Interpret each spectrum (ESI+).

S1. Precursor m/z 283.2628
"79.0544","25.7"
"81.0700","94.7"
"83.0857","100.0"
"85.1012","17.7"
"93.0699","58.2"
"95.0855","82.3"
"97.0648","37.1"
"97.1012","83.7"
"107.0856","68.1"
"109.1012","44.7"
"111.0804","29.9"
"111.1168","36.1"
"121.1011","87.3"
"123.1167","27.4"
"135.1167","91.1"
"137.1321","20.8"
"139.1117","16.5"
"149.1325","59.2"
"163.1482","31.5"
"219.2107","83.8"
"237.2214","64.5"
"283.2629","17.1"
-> Main product ions: 219.2107 C16H27+, 135.1167 C10H15+, 121.1011 C9H13+, 97.1012 C7H13+, 83.0857 C6H11+, 81.0700 C6H9+. Ion formula C18H35O2+; adduct and structure open. Retention time: 435 s.

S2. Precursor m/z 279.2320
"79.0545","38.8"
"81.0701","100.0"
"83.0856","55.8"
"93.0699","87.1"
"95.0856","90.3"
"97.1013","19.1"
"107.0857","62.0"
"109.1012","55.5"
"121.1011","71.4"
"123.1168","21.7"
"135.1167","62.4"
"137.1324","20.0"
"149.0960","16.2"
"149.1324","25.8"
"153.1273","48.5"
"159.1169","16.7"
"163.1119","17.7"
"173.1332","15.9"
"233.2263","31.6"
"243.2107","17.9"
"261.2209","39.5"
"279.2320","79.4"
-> Ion formula C18H31O2+; adduct and structure open. Class: Fatty Acyls. Retention time: 452 s.

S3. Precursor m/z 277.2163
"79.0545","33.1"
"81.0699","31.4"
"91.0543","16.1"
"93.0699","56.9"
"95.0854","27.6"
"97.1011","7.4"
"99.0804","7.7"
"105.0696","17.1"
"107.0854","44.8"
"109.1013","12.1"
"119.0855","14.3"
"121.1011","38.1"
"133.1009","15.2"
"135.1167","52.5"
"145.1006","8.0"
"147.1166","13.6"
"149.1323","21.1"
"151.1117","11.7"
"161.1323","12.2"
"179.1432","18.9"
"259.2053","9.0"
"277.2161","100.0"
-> Ion formula C18H29O2+; adduct and structure open. Retention time: 433 s.

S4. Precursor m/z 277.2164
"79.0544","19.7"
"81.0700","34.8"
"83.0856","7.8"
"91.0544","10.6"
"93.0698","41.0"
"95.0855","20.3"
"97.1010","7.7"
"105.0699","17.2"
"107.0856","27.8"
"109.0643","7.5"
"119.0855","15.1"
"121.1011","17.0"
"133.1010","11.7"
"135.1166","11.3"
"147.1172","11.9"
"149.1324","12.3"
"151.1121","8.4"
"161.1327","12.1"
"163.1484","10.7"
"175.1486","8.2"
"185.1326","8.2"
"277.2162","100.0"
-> Main product ions: 107.0856 C8H11+, 95.0855 C7H11+, 93.0698 C7H9+, 81.0700 C6H9+. Ion formula C18H29O2+; adduct and structure open. Retention time: 439 s.

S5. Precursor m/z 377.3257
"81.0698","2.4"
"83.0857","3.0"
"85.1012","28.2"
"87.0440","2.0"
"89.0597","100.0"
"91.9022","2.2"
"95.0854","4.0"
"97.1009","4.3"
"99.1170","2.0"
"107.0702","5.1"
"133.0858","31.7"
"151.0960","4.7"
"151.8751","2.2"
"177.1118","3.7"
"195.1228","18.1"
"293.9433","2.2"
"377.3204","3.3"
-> Ion formula C21H45O5+; adduct and structure open. Class: Organooxygen compounds. Retention time: 419 s.

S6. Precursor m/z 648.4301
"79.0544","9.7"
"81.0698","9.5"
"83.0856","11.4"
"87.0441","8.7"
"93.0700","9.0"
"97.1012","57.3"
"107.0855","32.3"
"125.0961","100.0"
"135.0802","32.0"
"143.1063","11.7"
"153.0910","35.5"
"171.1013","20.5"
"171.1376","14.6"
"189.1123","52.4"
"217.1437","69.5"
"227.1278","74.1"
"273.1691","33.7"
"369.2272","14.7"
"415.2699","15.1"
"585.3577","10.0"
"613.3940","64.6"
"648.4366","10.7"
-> C33H62NO11+; most likely C33H58O11 as [M+NH4]+. No structure assigned. Retention time: 424 s.

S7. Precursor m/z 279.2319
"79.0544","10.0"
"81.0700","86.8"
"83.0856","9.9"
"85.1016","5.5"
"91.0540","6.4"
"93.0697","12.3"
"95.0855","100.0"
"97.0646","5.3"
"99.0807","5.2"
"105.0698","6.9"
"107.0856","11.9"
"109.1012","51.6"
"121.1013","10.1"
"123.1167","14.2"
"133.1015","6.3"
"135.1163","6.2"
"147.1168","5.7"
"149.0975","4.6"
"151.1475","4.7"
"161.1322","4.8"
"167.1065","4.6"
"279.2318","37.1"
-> Fragment formulas: 123.1167 C9H15+, 109.1012 C8H13+, 107.0856 C8H11+, 95.0855 C7H11+, 93.0697 C7H9+, 81.0700 C6H9+. Tentative: FA 18:3 (C18H30O2, [M+H]+). Belongs to fatty acid. Retention time: 446 s.

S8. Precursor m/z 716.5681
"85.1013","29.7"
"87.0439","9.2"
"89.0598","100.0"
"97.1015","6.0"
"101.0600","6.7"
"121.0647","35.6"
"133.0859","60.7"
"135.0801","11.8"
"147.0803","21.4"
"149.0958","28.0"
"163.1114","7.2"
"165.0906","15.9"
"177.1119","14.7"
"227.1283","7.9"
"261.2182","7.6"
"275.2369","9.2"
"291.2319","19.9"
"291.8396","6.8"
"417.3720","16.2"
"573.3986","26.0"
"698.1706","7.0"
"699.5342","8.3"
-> C40H78NO9+; most likely C40H74O9 as [M+NH4]+. No structure assigned. Retention time: 505 s.
Candidates for C40H74O9 [M+NH4]+, with the chance of each: CCCCCCCCCCCCCCCCCCc1ccc(OCCOCCOCCOCCOCCOCCOCCOCCO)cc1, p=0.24; CCCCCCCCCOCCOCCOCCOCCOCCOCCOCCOCCOc1ccc(CCCCCCCCC)cc1 (in silico), p=0.05; other, p=0.71

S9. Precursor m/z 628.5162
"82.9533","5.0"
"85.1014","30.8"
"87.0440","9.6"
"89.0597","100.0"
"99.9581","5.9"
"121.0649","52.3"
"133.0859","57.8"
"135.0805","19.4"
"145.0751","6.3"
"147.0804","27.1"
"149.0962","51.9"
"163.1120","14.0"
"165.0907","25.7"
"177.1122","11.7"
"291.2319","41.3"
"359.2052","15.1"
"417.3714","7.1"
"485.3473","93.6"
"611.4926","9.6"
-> Fragments: 485.3473 C27H49O7+, 291.2319 C19H31O2+, 165.0907 C10H13O2+, 147.0804 C10H11O+, 121.0649 C8H9O+, 85.1014 C6H13+. C36H70NO7+; most likely C36H66O7 as [M+NH4]+. No structure assigned. Retention time: 507 s.
Candidates for C36H66O7 [M+NH4]+, with the chance of each: CCCCCCCCCOCCOCCOCCOCCOCCOCCOc1ccc(CCCCCCCCC)cc1 (in silico), p=0.09; CCCCCCCCCCCCCCCCCCc1ccc(OCCOCCOCCOCCOCCOCCO)cc1, p=0.07; other, p=0.84

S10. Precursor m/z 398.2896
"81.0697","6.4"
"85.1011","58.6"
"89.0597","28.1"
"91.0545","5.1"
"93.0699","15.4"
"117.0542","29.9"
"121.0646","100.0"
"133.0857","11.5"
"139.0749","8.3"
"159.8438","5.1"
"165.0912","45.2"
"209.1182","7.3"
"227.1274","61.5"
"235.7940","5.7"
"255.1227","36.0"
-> Ion formula C22H40NO5+; adduct and structure open. Retention time: 425 s.

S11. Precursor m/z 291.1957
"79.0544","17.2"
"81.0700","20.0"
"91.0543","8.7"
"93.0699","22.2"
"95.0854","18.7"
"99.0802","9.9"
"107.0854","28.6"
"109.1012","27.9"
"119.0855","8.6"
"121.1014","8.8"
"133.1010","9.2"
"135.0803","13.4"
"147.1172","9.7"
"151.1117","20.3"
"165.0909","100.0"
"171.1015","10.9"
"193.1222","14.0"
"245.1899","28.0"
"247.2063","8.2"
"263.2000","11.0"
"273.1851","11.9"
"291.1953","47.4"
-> Ion formula C18H27O3+; adduct and structure open. Retention time: 418 s.

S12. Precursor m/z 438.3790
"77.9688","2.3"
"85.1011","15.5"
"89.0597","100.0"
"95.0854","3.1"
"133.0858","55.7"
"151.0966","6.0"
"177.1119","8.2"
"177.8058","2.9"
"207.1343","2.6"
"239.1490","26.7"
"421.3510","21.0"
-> Assigned ions: 421.3510 C23H49O6+, 239.1490 C10H23O6+, 151.0966 C6H15O4+, 85.1011 C6H13+. C23H52NO6+; most likely C23H48O6 as [M+NH4]+. No structure assigned. Class: Organooxygen compounds. Retention time: 419 s.
Candidates for C23H48O6 [M+NH4]+, with the chance of each: 2-[2-[2-[2-(2-tridecoxyethoxy)ethoxy]ethoxy]ethoxy]ethanol, CCCCCCCCCCCCCOCCOCCOCCOCCOCCO, p=0.30; other, p=0.70

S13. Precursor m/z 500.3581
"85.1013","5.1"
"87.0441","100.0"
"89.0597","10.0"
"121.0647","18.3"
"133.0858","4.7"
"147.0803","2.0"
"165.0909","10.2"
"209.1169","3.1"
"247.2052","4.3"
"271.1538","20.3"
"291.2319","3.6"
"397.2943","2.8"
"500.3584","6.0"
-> Main product ions: 271.1538 C14H23O5+, 247.2052 C17H27O+, 165.0909 C10H13O2+, 121.0647 C8H9O+, 87.0441 C4H7O2+, 85.1013 C6H13+. Tentative composition C27H50NO7+. Retention time: 418 s.

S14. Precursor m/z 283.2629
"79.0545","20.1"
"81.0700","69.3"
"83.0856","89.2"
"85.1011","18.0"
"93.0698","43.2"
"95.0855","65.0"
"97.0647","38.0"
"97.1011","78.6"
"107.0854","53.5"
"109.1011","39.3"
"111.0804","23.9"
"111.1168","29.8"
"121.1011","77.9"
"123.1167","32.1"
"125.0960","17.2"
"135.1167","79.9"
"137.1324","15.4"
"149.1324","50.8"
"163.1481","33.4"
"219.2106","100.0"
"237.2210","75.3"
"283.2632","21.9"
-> Fragment formulas: 219.2106 C16H27+, 135.1167 C10H15+, 121.1011 C9H13+, 97.1011 C7H13+, 83.0856 C6H11+, 81.0700 C6H9+. [M+H]+ of C18H34O2. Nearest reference: FA 18:1; the fit is partial. Compound class: fatty acid. Retention time: 423 s.

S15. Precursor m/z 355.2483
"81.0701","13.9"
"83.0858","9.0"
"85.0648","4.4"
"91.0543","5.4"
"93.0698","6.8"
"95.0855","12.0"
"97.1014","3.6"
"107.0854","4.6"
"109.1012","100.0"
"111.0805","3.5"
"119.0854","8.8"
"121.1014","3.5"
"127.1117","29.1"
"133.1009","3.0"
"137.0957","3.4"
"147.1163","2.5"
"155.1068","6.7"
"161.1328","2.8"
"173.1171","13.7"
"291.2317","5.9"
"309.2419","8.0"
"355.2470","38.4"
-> Ion formula C20H35O5+; adduct and structure open. Retention time: 418 s.

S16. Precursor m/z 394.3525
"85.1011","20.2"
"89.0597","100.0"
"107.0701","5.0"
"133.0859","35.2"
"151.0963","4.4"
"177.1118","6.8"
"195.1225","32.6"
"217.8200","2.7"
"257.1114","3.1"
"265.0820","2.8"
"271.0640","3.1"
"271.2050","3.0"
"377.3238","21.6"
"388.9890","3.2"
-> C21H48NO5+; most likely C21H44O5 as [M+NH4]+. No structure assigned. Class: Organooxygen compounds. Retention time: 419 s.
Candidates for C21H44O5 [M+NH4]+, with the chance of each: 2-[2-[2-(2-tridecoxyethoxy)ethoxy]ethoxy]ethanol, CCCCCCCCCCCCCOCCOCCOCCOCCO, p=0.13; 2-[2-[2-(2-tridecan-7-yloxyethoxy)ethoxy]ethoxy]ethanol, CCCCCCC(CCCCCC)OCCOCCOCCOCCO, p=0.06; CCCCCCCCCCCC(C)OCCOCCOCCOCCO (in silico), p=0.04; other, p=0.77

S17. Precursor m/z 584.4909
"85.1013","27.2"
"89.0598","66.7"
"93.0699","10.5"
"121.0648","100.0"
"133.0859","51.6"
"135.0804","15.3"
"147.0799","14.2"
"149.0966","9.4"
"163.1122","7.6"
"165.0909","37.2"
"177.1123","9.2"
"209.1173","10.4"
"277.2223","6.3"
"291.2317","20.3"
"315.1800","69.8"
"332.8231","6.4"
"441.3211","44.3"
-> Fragments: 441.3211 C25H45O6+, 315.1800 C16H27O6+, 291.2317 C19H31O2+, 165.0909 C10H13O2+, 121.0648 C8H9O+, 85.1013 C6H13+. C34H66NO6+; most likely C34H62O6 as [M+NH4]+. No structure assigned. Retention time: 515 s.

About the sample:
Study organism: Homo sapiens
Acquired on: Q Exactive
Study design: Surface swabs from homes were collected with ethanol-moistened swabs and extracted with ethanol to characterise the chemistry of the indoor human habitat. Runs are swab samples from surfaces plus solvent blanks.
Extract: ethanol
Setting: house
Material: surface swab
Study: Homechem LCMS data
Accession: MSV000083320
